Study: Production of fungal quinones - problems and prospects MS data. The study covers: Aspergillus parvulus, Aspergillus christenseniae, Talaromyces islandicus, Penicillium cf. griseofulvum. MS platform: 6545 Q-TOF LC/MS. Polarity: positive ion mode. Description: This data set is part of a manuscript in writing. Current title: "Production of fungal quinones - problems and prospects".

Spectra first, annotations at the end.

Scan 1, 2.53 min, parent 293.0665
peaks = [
    (215.0349, 1.00, "C12H7O4+ (C2H6O3 lost)"),
    (131.0488, 0.50, "C9H7O+"),
    (186.0318, 0.33),
    (103.0535, 0.18, "C8H7+"),
    (217.0128, 0.14),
    (77.0382, 0.12, "C6H5+"),
    (214.0262, 0.12),
    (189.0191, 0.11),
    (257.0446, 0.10, "C14H9O5+ (2 H2O lost)"),
    (159.0448, 0.09, "C10H7O2+"),
    (43.0168, 0.06, "C2H3O+"),
    (137.0227, 0.06, "C7H5O3+"),
    (91.0530, 0.06, "C7H7+"),
    (145.0638, 0.06, "C10H9O+"),
    (229.0505, 0.05, "C13H9O4+ (CH2O2 + H2O lost)"),
    (201.0541, 0.05, "C12H9O3+ (C2H4O4 lost)"),
    (187.0377, 0.05),
    (161.0224, 0.05, "C9H5O3+"),
    (115.0527, 0.04, "C9H7+"),
    (128.0611, 0.04),
    (104.0582, 0.04),
    (68.9969, 0.04),
    (229.0675, 0.03),
    (228.0379, 0.03),
    (93.0338, 0.03),
    (165.0156, 0.03),
    (127.0527, 0.03),
    (173.0591, 0.03),
    (130.0419, 0.03),
    (105.0335, 0.02),
    (155.0511, 0.02),
    (158.0590, 0.02),
    (56.9641, 0.02),
    (158.0364, 0.02),
    (69.0687, 0.02),
    (133.0267, 0.02)
]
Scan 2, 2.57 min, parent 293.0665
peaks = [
    (257.0448, 1.00, "C14H9O5+ (2 H2O lost)"),
    (275.0561, 0.64, "C14H11O6+ (H2O lost)"),
    (215.0342, 0.54, "C12H7O4+ (C2H6O3 lost)"),
    (233.0446, 0.34, "C12H9O5+ (C2H4O2 lost)"),
    (293.0656, 0.14, "precursor"),
    (107.0838, 0.12),
    (247.1201, 0.09),
    (258.0503, 0.07),
    (198.1345, 0.07),
    (161.0572, 0.06),
    (169.0484, 0.05, "C8H9O4+"),
    (235.0232, 0.05, "C11H7O6+ (C3H6O lost)"),
    (274.9811, 0.05),
    (203.0682, 0.05, "C12H11O3+ (C2H2O4 lost)"),
    (139.0082, 0.04),
    (274.9994, 0.04),
    (275.2210, 0.02),
    (275.1407, 0.02),
    (231.9110, 0.02),
    (217.0109, 0.02),
    (251.9744, 0.02),
    (275.7946, 0.01),
    (232.1270, 0.01),
    (275.0984, 0.01),
    (257.1740, 0.01)
]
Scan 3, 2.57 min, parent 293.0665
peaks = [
    (257.0443, 1.00, "C14H9O5+ (2 H2O lost)"),
    (215.0343, 0.81, "C12H7O4+ (C2H6O3 lost)"),
    (233.0452, 0.20, "C12H9O5+ (C2H4O2 lost)"),
    (275.0555, 0.09, "C14H11O6+ (H2O lost)"),
    (217.0122, 0.09),
    (163.9751, 0.06),
    (81.0325, 0.06, "C5H5O+"),
    (112.0754, 0.05),
    (72.0803, 0.05),
    (230.9909, 0.04),
    (235.0233, 0.04),
    (147.0421, 0.04),
    (155.1169, 0.03),
    (132.9915, 0.03),
    (160.0758, 0.03),
    (215.2719, 0.03),
    (199.9871, 0.03),
    (258.0281, 0.02),
    (205.9644, 0.02),
    (191.0329, 0.02),
    (274.9745, 0.01),
    (199.0888, 0.01),
    (257.8394, 0.01),
    (216.0495, 0.01),
    (255.7570, 0.01),
    (229.0982, 0.01),
    (257.2790, 0.01),
    (131.0489, 0.01)
]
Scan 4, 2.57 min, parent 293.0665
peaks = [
    (215.0345, 1.00, "C12H7O4+ (C2H6O3 lost)"),
    (103.0531, 0.35, "C8H7+"),
    (77.0369, 0.34, "C6H5+"),
    (131.0485, 0.33, "C9H7O+"),
    (217.0133, 0.29),
    (186.0316, 0.17),
    (257.0418, 0.16, "C14H9O5+ (2 H2O lost)"),
    (184.0511, 0.13),
    (109.0272, 0.13, "C6H5O2+"),
    (105.0332, 0.12, "C7H5O+"),
    (115.0515, 0.12),
    (96.0193, 0.11),
    (189.0172, 0.10),
    (214.0226, 0.08),
    (137.0228, 0.07, "C7H5O3+"),
    (130.0653, 0.06),
    (229.0509, 0.06, "C13H9O4+ (CH2O2 + H2O lost)"),
    (68.9968, 0.06, "C3HO2+"),
    (120.9741, 0.06),
    (159.0412, 0.06),
    (119.0451, 0.05),
    (214.7786, 0.05),
    (145.0669, 0.04),
    (187.0357, 0.03),
    (173.0609, 0.02),
    (183.0411, 0.02),
    (158.0378, 0.02),
    (158.8118, 0.02),
    (108.9978, 0.02),
    (122.1491, 0.01),
    (77.0778, 0.01),
    (144.8835, 0.01)
]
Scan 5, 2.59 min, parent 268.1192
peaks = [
    (222.1128, 1.00, "C12H16NO3+ (CH2O2 lost)"),
    (250.1078, 0.56, "C13H16NO4+ (H2O lost)"),
    (166.0508, 0.24, "C8H8NO3+"),
    (268.1180, 0.12, "precursor"),
    (73.0275, 0.08, "C3H5O2+"),
    (152.9632, 0.08),
    (108.0439, 0.05, "C6H6NO+"),
    (213.9458, 0.05),
    (101.0589, 0.04, "C5H9O2+"),
    (179.0189, 0.04),
    (152.0134, 0.04),
    (194.0035, 0.04),
    (152.0576, 0.03),
    (136.0613, 0.02),
    (222.2299, 0.02),
    (166.0993, 0.02),
    (215.0704, 0.02),
    (208.0980, 0.01),
    (222.1629, 0.01),
    (251.1750, 0.01)
]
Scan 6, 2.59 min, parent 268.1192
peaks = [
    (108.0442, 1.00, "C6H6NO+"),
    (73.0279, 0.73, "C3H5O2+"),
    (69.0689, 0.38, "C5H9+"),
    (55.0173, 0.22, "C3H3O+"),
    (92.0485, 0.16, "C6H6N+"),
    (136.0619, 0.16),
    (73.0646, 0.15, "C4H9O+"),
    (96.9597, 0.13),
    (166.0492, 0.13, "C8H8NO3+"),
    (126.0183, 0.11, "C5H4NO3+"),
    (56.9421, 0.10),
    (57.0327, 0.10, "C3H5O+"),
    (59.0487, 0.10, "C3H7O+"),
    (96.0799, 0.10, "C6H10N+"),
    (83.0115, 0.09, "C4H3O2+"),
    (66.0345, 0.09, "C4H4N+"),
    (120.0445, 0.09, "C7H6NO+"),
    (222.1118, 0.09, "C12H16NO3+ (CH2O2 lost)"),
    (228.9994, 0.08),
    (136.0375, 0.08, "C7H6NO2+"),
    (183.9358, 0.07),
    (80.0466, 0.07),
    (53.0386, 0.07, "C4H5+"),
    (115.0552, 0.05, "C9H7+"),
    (70.0285, 0.05, "C3H4NO+"),
    (94.0652, 0.04, "C6H8N+"),
    (67.0541, 0.04),
    (181.9205, 0.04),
    (68.0443, 0.03),
    (94.0310, 0.03),
    (127.0368, 0.02),
    (55.9337, 0.02),
    (139.0528, 0.01),
    (108.1062, 0.01)
]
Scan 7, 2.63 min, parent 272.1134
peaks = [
    (272.1129, 1.00, "precursor"),
    (218.0814, 0.33, "C12H12NO3+ (3 H2O lost)"),
    (150.0552, 0.21, "C8H8NO2+"),
    (132.0446, 0.18, "C8H6NO+"),
    (254.1027, 0.18, "C12H16NO5+ (H2O lost)"),
    (111.0434, 0.14, "C6H7O2+"),
    (236.0926, 0.09, "C12H14NO4+ (2 H2O lost)"),
    (122.0615, 0.08),
    (138.0545, 0.07, "C7H8NO2+"),
    (116.0695, 0.07, "C5H10NO2+"),
    (128.0435, 0.06),
    (226.1057, 0.06, "C11H16NO4+ (CH2O2 lost)"),
    (207.0669, 0.05),
    (99.0434, 0.05, "C5H7O2+"),
    (81.0351, 0.04),
    (201.0543, 0.04, "C12H9O3+ (H9NO3 lost)"),
    (216.9996, 0.04),
    (208.1290, 0.03),
    (71.0475, 0.03, "C4H7O+"),
    (55.0174, 0.02, "C3H3O+"),
    (170.0748, 0.01),
    (118.0642, 0.01, "C8H8N+"),
    (132.1474, 0.01),
    (132.0798, 0.01),
    (226.1368, 0.01)
]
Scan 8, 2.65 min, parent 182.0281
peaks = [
    (109.0099, 1.00, "C6H5S+ (C2H3NO2 lost)"),
    (65.0374, 0.68, "C5H5+"),
    (137.0058, 0.32, "C7H5OS+ (CH3NO lost)"),
    (56.9414, 0.31),
    (77.0379, 0.24, "C6H5+"),
    (141.0527, 0.19),
    (56.9644, 0.16),
    (80.0476, 0.16),
    (65.0251, 0.15),
    (81.0324, 0.15, "C5H5O+"),
    (122.9494, 0.13),
    (164.0161, 0.12, "C8H6NOS+ (H2O lost)"),
    (51.0222, 0.11, "C4H3+"),
    (97.0098, 0.11, "C5H5S+ (C3H3NO2 lost)"),
    (68.0491, 0.11, "C4H6N+"),
    (69.9863, 0.10),
    (116.0476, 0.10, "C8H6N+ (H2O2S lost)"),
    (75.0223, 0.10),
    (132.9031, 0.10),
    (78.9645, 0.09),
    (140.0488, 0.07),
    (133.9037, 0.07),
    (130.0610, 0.06),
    (94.9958, 0.04, "C5H3S+ (C3H5NO2 lost)"),
    (92.0456, 0.03),
    (93.0521, 0.03),
    (55.9801, 0.03)
]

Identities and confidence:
1 (293.0665): C14H13O7+; most likely C14H12O7 as [M+H]+. No structure assigned.
Structure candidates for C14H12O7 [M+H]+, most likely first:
  0.23 CC(=O)CC(O)c1coc2cc(O)cc(C(=O)O)c2c1=O
  0.03 3,4,5-triacetylphthalic acid, CC(=O)c1cc(C(=O)O)c(C(=O)O)c(C(C)=O)c1C(C)=O
  0.74 something else
2 (293.0665): C14H13O7+; most likely C14H12O7 as [M+H]+. No structure assigned.
Structure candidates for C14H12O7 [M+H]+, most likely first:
  0.16 CC(=O)CC(O)c1coc2cc(O)cc(C(=O)O)c2c1=O
  0.84 something else
3 (293.0665): C14H13O7+; most likely C14H12O7 as [M+H]+. No structure assigned. (p = 0.96).
Structure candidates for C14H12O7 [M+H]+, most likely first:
  0.16 CC(=O)CC(O)c1coc2cc(O)cc(C(=O)O)c2c1=O
  0.84 something else
4 (293.0665): C14H13O7+; most likely C14H12O7 as [M+H]+. No structure assigned. (p = 0.93).
Structure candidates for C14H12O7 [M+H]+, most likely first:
  0.23 CC(=O)CC(O)c1coc2cc(O)cc(C(=O)O)c2c1=O
  0.03 3,4,5-triacetylphthalic acid, CC(=O)c1cc(C(=O)O)c(C(=O)O)c(C(C)=O)c1C(C)=O
  0.74 something else
5 (268.1192): C13H18NO5+; most likely C13H17NO5 as [M+H]+. No structure assigned.
6 (268.1192): C13H18NO5+; most likely C13H17NO5 as [M+H]+. No structure assigned. (p = 0.91)
7 (272.1134): C12H18NO6+; most likely C12H17NO6 as [M+H]+. No structure assigned. (p = 0.90).
Structure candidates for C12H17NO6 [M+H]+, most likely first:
  0.30 O=C(O)c1ccccc1NCC(O)C(O)C(O)CO
  0.10 O=C(O)c1ccc(NCC(O)C(O)C(O)CO)cc1 (in silico)
  0.60 something else
8 (182.0281): Tentative composition C8H8NO2S+.
